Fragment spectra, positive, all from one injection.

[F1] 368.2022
(73.028,8) [C3H5O2+];(85.028,8) [C4H5O2+];(87.044,79) [C4H7O2+];(89.060,100) [C4H9O2+];(95.049,9) [C6H7O+];(99.044,10) [C5H7O2+];(103.039,32) [C4H7O3+];(131.070,8) [C6H11O3+];(133.086,61) [C6H13O3+];(175.097,27) [C8H15O4+];(181.049,8) [C9H9O4+];(189.127,10) [C13H17O+];(207.138,8) [C13H19O2+];(239.149,29) [C10H23O6+];(263.149,14) [C12H23O6+];(280.175,14) [C12H26NO6+];(309.131,10);(309.167,18);(333.166,12) [C14H25N2O7+];(349.162,12);(351.177,73) [C14H27N2O8+];(351.215,8)
Result: Best ion formula, uncertain: C14H30N3O8+. RT 2.7 min.

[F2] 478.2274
(57.034,5) [C3H5O+];(69.034,7) [C4H5O+];(73.028,12) [C3H5O2+];(85.028,35) [C4H5O2+];(97.028,22) [C5H5O2+];(107.049,100) [C7H7O+];(115.039,14) [C5H7O3+];(127.039,14) [C6H7O3+];(133.049,16) [C5H9O4+];(145.049,18) [C6H9O4+];(149.060,7) [C9H9O2+];(149.096,60) [C10H13O+];(150.076,4) [C5H12NO4+];(163.060,5) [C6H11O5+];(173.059,11) [C11H9O2+];(173.096,6) [C12H13O+];(203.070,5) [C12H11O3+];(205.047,7);(215.107,13) [C14H15O2+];(233.081,6) [C13H13O4+];(233.117,9) [C14H17O3+];(275.128,7)
Result: CC(CCc1ccc(O)cc1)OC1OC(COC2OCC(O)(CO)C2O)C(O)C(O)C1O or a close isomer (C21H32O11, [M+NH4]+). RT 2.6 min.
Chance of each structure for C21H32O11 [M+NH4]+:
0.20 CC(CCc1ccc(O)cc1)OC1OC(COC2OC(CO)C(O)C2O)C(O)C(O)C1O
0.08 CC(CCc1ccc(O)cc1)OC1OC(COC2OCC(O)(CO)C2O)C(O)C(O)C1O
0.07 CC(CCc1ccc(O)cc1)OC1OC(COC2OCC(O)C(O)C2O)C(O)C(O)C1O
0.65 something else

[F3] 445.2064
(85.028,4) [C4H5O2+];(95.049,4) [C6H7O+];(105.070,3) [C8H9+];(111.044,12) [C6H7O2+];(119.085,3) [C9H11+];(145.101,3) [C11H13+];(147.080,4) [C10H11O+];(155.106,3);(159.080,4) [C11H11O+];(159.117,5) [C12H15+];(175.075,7) [C11H11O2+];(187.112,7) [C13H15O+];(189.091,4) [C12H13O2+];(193.086,19) [C11H13O3+];(199.112,7) [C14H15O+];(201.127,4) [C14H17O+];(211.112,5) [C15H15O+];(217.122,7) [C14H17O2+];(229.122,5) [C15H17O2+];(247.132,20) [C15H19O3+];(265.143,100) [C15H21O4+];(266.147,10)
Result: Level 2: C21H32O10 | [M+H]+ | CC(C=CC1(O)C2(C)COC1(C)CC(OC1OC(CO)C(O)C(O)C1O)C2)=CC(=O)O A positional isomer or stereoisomer could give the same spectrum. RT 2.7 min.

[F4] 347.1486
(107.049,18) [C7H7O+];(123.044,6) [C7H7O2+];(137.060,7) [C8H9O2+];(147.044,10) [C9H7O2+];(149.060,7) [C9H9O2+];(149.096,6) [C10H13O+];(151.039,6) [C8H7O3+];(167.070,18) [C9H11O3+];(175.075,22) [C11H11O2+];(181.050,10) [C9H9O4+];(181.086,19) [C10H13O3+];(211.075,100) [C14H11O2+];(212.078,9);(225.091,14) [C15H13O2+];(251.106,15) [C17H15O2+];(253.086,22) [C16H13O3+];(257.096,7) [C19H13O+];(269.118,7) [C17H17O3+];(275.107,17) [C19H15O2+];(293.117,9) [C19H17O3+];(301.106,8) [C17H17O5+];(311.127,14) [C19H19O4+]
Result: Ion formula C19H23O6+; adduct and structure open. RT 2.7 min.

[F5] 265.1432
(93.070,4) [C7H9+];(95.049,8) [C6H7O+];(105.070,8) [C8H9+];(111.044,27) [C6H7O2+];(119.085,8) [C9H11+];(131.085,5) [C10H11+];(133.065,6) [C9H9O+];(145.101,9) [C11H13+];(147.080,13) [C10H11O+];(155.106,6) [C9H15O2+];(159.080,11) [C11H11O+];(159.117,12) [C12H15+];(161.096,4) [C11H13O+];(175.075,21) [C11H11O2+];(187.112,13) [C13H15O+];(189.091,9) [C12H13O2+];(193.086,40) [C11H13O3+];(201.127,5) [C14H17O+];(211.112,6) [C15H15O+];(229.122,7) [C15H17O2+];(247.133,10) [C15H19O3+];(265.143,100) [C15H21O4+ precursor]
Result: Ion formula C15H21O4+; adduct and structure open. RT 2.7 min.

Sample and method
Source given for the study: built environment
Instrument: Q Exactive
Study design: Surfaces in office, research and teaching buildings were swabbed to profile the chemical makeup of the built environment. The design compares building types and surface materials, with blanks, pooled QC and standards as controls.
Setting: research building
Extract: 50% ethanol
Material: plastic surface swab
Surface location: elevator_callButton
Method: C18 positive ESI Q Exactive Plus
Title: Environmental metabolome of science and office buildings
